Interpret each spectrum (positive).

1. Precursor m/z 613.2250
strong (>30%): 137.0597 [C8H9O2+] 151.0389 [C8H7O3+] 167.0702 [C9H11O3+] 181.0494 [C9H9O4+] 191.0702 [C11H11O3+]
medium (5-30%): 107.0507 131.0491 [C9H7O+] 153.0546 [C8H9O3+] 161.0617 173.0599 [C11H9O2+] 184.0758 192.0744 209.0802 [C11H13O4+] 235.0962 [C13H15O4+] 263.0909 [C14H15O5+] 357.1331 [C20H21O6+] 387.1435 [C21H23O7+] 417.1541 [C22H25O8+ (loss of C10H12O4)]
ID: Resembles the [M+H]+ spectrum of HDPP-syringaresinol (COc1cc(C(=O)C(CO)Oc2c(OC)cc(C3OCC4C(c5cc(OC)c(O)c(OC)c5)OCC34)cc2OC)cc(OC)c1O, m/z 643.2385); the precursor differs by -CH2O. (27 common, 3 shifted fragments) Ion C32H37O12+, neutral C32H36O12. The scaffold is a hypothesis. RT = 224 s

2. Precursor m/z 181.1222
strong (>30%): 181.1221 [precursor]
medium (5-30%): 81.0704 [C6H9+ (loss of C5H8O2)] 93.0703 [C7H9+ (loss of C4H8O2)] 95.0496 [C6H7O+ (loss of C5H10O)] 95.0860 [C7H11+ (loss of C4H6O2)] 99.0445 [C5H7O2+ (loss of C6H10)] 107.0858 [C8H11+ (loss of C3H6O2)] 113.9639 121.0651 [C8H9O+ (loss of C3H8O)] 121.1013 123.0443 [C7H7O2+ (loss of C4H10)] 123.0806 125.0599 [C7H9O2+ (loss of C4H8)] 135.0806 135.1168 [C10H15+ (loss of CH2O2)] 137.0961 [C9H13O+ (loss of C2H4O)] 163.1116 [C11H15O+ (loss of H2O)] 165.0909 [C10H13O2+ (loss of CH4)]
ID: Composition C11H17O2+; not identified further. Confidence 1.00. RT = 236 s

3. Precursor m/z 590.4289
strong (>30%): 89.0602 133.0859 291.2313 [C19H31O2+]
medium (5-30%): 81.0704 85.1017 [C6H13+] 87.0445 [C4H7O2+] 93.0703 [C7H9+] 95.0860 107.0870 109.1015 121.0649 [C8H9O+] 125.0962 147.0804 [C10H11O+] 149.0980 165.0909 [C10H13O2+] 177.1122 247.2052 [C17H27O+] 573.4006 [C31H57O9+ (loss of NH3)]
ID: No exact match. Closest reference: Nonoxynol-9, CCCCCCCCCc1ccc(OCCOCCOCCOCCOCCOCCOCCOCCOCCO)cc1 ([M+NH4]+ 634.4525), shifted by -44.0262 (-C2H4O). (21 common, 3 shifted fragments) Formula C31H56O9, [M+NH4]+. The formula is firmer than the structure. RT = 327 s

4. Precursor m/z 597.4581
strong (>30%): 89.0602 [C4H9O2+] 133.0860
medium (5-30%): 85.1017 [C6H13+] 87.0446 [C4H7O2+] 117.0912 [C6H13O2+] 177.1121 [C8H17O4+]
weak (<5%): 81.0704 90.0635 97.1016 99.1172 109.1014 111.1171 113.1327 134.0893 183.2106 371.2269 447.3464 553.4302
ID: C31H65O10+; most likely C31H64O10 as [M+H]+. No structure assigned. Likely class: Organooxygen compounds. Confidence 0.94. RT = 336 s.
Possible structures for C31H64O10 [M+H]+ (probability): 0.29 CCCCCCCCCCCCCOCCOCCOCCOCCOCCOCCOCCOCCOCCO; 0.06 CC(C)CCCCCCCCCCOCCOCCOCCOCCOCCOCCOCCOCCOCCO; 0.03 CCCCCCCCCCC(C)COCCOCCOCCOCCOCCOCCOCCOCCOCCO; 0.62 not listed

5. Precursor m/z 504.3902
strong (>30%): 81.0704 [C6H9+] 83.0860 [C6H11+] 95.0859 [C7H11+] 109.1014 [C8H13+] 111.0807 [C7H11O+] 175.0966 [C8H15O4+] 213.1120 [C11H17O4+] 231.1224 [C11H19O5+] 313.2737 [C19H37O3+ (loss of C8H17NO4)] 469.3521 [C27H49O6+ (loss of H2O + NH3)]
medium (5-30%): 93.0703 [C7H9+] 107.0859 [C8H11+] 121.1015 125.0963 133.1028 157.0883 [C11H11N+•] 314.2763 470.3583
ID: Composition C27H54NO7+; not identified further. Likely class: Glycerolipids. Confidence 1.00. RT = 349 s

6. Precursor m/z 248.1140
strong (>30%): 124.0870 [C6H10N3+ (loss of C5H4N2O2)] 137.0839 [C8H11NO+•] 161.0821 [C8H9N4+ (loss of C3H5NO2)] 179.0925 [C8H11N4O+ (loss of C3H3NO)]
medium (5-30%): 81.0708 [C6H9+ (loss of C5H5N5O2)] 95.0617 110.0728 162.0879 165.0792 [C9H11NO2+•] 190.0984 [C10H12N3O+ (loss of CH2N2O)] 202.1118 207.0911 220.1195 [C10H14N5O+ (loss of CO)]
weak (<5%): 97.0771 109.0772 123.0926 136.0885 165.1150
ID: Tentative composition C11H14N5O2+. Confidence 0.61. RT = 412 s

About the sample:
Listed for the study as a whole: Homo sapiens, environmental samples
Mass spectrometer: Orbitrap (Q-Exactive)
Preparation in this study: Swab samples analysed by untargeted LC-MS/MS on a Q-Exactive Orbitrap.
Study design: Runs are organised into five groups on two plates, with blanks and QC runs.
Material: swab
Repository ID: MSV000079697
